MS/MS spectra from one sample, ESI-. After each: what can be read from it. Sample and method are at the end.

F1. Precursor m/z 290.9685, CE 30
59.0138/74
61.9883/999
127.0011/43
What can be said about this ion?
No confident match or formula. Eluted at 1345 s.

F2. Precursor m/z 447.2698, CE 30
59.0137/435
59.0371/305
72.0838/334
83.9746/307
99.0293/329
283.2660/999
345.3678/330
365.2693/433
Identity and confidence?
Unknown. Eluted at 1345 s.

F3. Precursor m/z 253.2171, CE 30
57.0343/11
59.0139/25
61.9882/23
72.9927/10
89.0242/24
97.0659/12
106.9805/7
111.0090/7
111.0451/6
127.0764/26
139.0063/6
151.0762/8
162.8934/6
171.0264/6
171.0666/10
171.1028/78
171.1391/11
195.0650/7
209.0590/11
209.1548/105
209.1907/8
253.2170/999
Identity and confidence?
Composition C16H29O2-; not identified further. Class: Fatty Acyls. (p = 0.97). Eluted at 1346 s.
Assigned peaks: 57.0343 C3H5O- | 59.0139 C2H3O2- | 97.0659 C6H9O- | 111.0451 C6H7O2- | 127.0764 C7H11O2- | 171.1391 C10H19O2- loss of C6H10 | 209.1548 C13H21O2- loss of C3H8 | 209.1907 C14H25O- loss of C2H4O | 253.2170 C16H29O2- (precursor)

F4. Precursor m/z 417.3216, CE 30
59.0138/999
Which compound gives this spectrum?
Composition C23H45O6-; not identified further. (p = 0.97). Eluted at 1352 s.
Assigned peaks: 59.0138 C2H3O2-

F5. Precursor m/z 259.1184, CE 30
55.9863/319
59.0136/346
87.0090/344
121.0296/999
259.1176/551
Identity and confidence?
Composition C12H19O6-; not identified further. (p = 0.94). Eluted at 1346 s.
Assigned peaks: 59.0136 C2H3O2- | 87.0090 C3H3O3- | 121.0296 C7H5O2- | 259.1176 C12H19O6- (precursor)

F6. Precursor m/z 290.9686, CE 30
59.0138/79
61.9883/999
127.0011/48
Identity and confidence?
No annotation. Eluted at 1350 s.

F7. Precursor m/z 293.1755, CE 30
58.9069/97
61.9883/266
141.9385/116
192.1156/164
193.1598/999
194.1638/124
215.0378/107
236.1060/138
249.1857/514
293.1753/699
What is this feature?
Composition C17H25O4-; not identified further. (p = 0.99). Eluted at 1347 s.
Assigned peaks: 192.1156 C12H16O2-• | 193.1598 C13H21O- | 236.1060 C13H16O4-• | 249.1857 C16H25O2- loss of CO2 | 293.1753 C17H25O4- (precursor)

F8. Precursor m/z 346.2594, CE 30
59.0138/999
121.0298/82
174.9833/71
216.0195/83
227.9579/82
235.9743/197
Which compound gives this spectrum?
Composition C18H36NO5-; not identified further. (p = 0.98). Eluted at 1355 s.
Candidates for C16H33NO3 [M+CH3COO]-, with the chance of each: Lauryl diethanolamide, CCCCCCCCCCCC(=O)N(CCO)CCO (28%) | N-[2-(2-hydroxyethoxy)ethyl]dodecanamide, CCCCCCCCCCCC(=O)NCCOCCO (4%) | not listed (68%)
Assigned peaks: 59.0138 C2H3O2- | 121.0298 C7H5O2-

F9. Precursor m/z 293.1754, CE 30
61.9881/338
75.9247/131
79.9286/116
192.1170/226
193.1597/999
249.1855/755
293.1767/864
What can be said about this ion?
Composition C17H25O4-; not identified further. (p = 0.99). Eluted at 1342 s.
Assigned peaks: 193.1597 C13H21O- | 249.1855 C16H25O2- loss of CO2 | 293.1767 C17H25O4- (precursor)

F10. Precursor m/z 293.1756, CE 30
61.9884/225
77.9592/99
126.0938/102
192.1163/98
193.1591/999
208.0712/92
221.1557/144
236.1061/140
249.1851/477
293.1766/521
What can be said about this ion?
Composition C17H25O4-; not identified further. (p = 0.99). Eluted at 1352 s.
Assigned peaks: 193.1591 C13H21O- | 236.1061 C13H16O4-• | 249.1851 C16H25O2- loss of CO2 | 293.1766 C17H25O4- (precursor)

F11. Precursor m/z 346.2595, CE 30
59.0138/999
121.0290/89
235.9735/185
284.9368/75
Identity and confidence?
Composition C18H36NO5-; not identified further. (p = 0.98). Eluted at 1349 s.
Candidates for C16H33NO3 [M+CH3COO]-, with the chance of each: Lauryl diethanolamide, CCCCCCCCCCCC(=O)N(CCO)CCO (28%) | N-[2-(2-hydroxyethoxy)ethyl]dodecanamide, CCCCCCCCCCCC(=O)NCCOCCO (4%) | not listed (68%)
Assigned peaks: 59.0138 C2H3O2- | 121.0290 C7H5O2-

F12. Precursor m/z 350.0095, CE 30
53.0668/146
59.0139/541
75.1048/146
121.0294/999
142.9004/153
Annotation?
Not annotated. Eluted at 1345 s.

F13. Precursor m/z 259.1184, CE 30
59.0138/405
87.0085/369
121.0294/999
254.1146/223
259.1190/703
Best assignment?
Composition C12H19O6-; not identified further. (p = 0.94). Eluted at 1340 s.
Assigned peaks: 59.0138 C2H3O2- | 87.0085 C3H3O3- | 121.0294 C7H5O2- | 259.1190 C12H19O6- (precursor)

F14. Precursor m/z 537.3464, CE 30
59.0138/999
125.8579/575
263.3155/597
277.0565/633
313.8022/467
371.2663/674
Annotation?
Unassigned. Eluted at 1340 s.

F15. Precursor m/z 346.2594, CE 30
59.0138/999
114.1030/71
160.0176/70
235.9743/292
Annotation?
Composition C18H36NO5-; not identified further. (p = 0.93). Eluted at 1344 s.
Assigned peaks: 59.0138 C2H3O2-

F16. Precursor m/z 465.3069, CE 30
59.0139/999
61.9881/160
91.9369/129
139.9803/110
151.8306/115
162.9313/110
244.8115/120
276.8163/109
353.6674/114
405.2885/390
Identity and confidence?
No annotation. Eluted at 1346 s.

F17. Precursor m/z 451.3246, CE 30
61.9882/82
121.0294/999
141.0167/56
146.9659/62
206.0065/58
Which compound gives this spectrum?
Unknown. Eluted at 1354 s.

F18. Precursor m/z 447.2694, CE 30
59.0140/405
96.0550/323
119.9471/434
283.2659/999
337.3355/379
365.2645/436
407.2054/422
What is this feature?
No annotation. Eluted at 1351 s.

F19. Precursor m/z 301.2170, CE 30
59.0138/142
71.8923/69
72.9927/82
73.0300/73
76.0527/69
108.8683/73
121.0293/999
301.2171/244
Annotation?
Likely formula C20H30O2 ([M-H]-, ion C20H29O2-). (p = 0.93). Eluted at 1350 s.
Assigned peaks: 59.0138 C2H3O2- | 73.0300 C3H5O2- | 121.0293 C7H5O2- | 301.2171 C20H29O2- (precursor)

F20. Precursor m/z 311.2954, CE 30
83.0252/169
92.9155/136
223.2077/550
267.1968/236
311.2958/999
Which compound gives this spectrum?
Composition C20H39O2-; not identified further. (p = 1.00). Eluted at 1346 s.
Assigned peaks: 223.2077 C15H27O- loss of C5H12O | 311.2958 C20H39O2- (precursor)

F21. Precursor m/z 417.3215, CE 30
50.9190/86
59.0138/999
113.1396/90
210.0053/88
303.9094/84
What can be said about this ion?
Composition C23H45O6-; not identified further. (p = 0.96). Eluted at 1347 s.
Assigned peaks: 59.0138 C2H3O2-

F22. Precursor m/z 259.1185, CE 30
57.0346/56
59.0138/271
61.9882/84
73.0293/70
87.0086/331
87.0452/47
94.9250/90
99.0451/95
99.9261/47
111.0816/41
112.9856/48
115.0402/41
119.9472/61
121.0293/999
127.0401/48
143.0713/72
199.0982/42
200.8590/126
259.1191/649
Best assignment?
Composition C12H19O6-; not identified further. (p = 0.97). Eluted at 1352 s.
Assigned peaks: 57.0346 C3H5O- | 59.0138 C2H3O2- | 73.0293 C3H5O2- | 87.0086 C3H3O3- | 87.0452 C4H7O2- | 99.0451 C5H7O2- | 111.0816 C7H11O- | 115.0402 C5H7O3- | 121.0293 C7H5O2- | 127.0401 C6H7O3- | 143.0713 C7H11O3- | 199.0982 C10H15O4- loss of C2H4O2 | 259.1191 C12H19O6- (precursor)

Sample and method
Species: Caenorhabditis elegans
Instrument: Thermo Orbitrap ID-X Tribrid
Material: whole worms (day 1 adults)
Time: day 1 adult
Medium: NGM plates with OP50, 51 mM NaCl
Method: negative mode lipidomics, C18
Genotype: osm-8(dr170) mutant
Run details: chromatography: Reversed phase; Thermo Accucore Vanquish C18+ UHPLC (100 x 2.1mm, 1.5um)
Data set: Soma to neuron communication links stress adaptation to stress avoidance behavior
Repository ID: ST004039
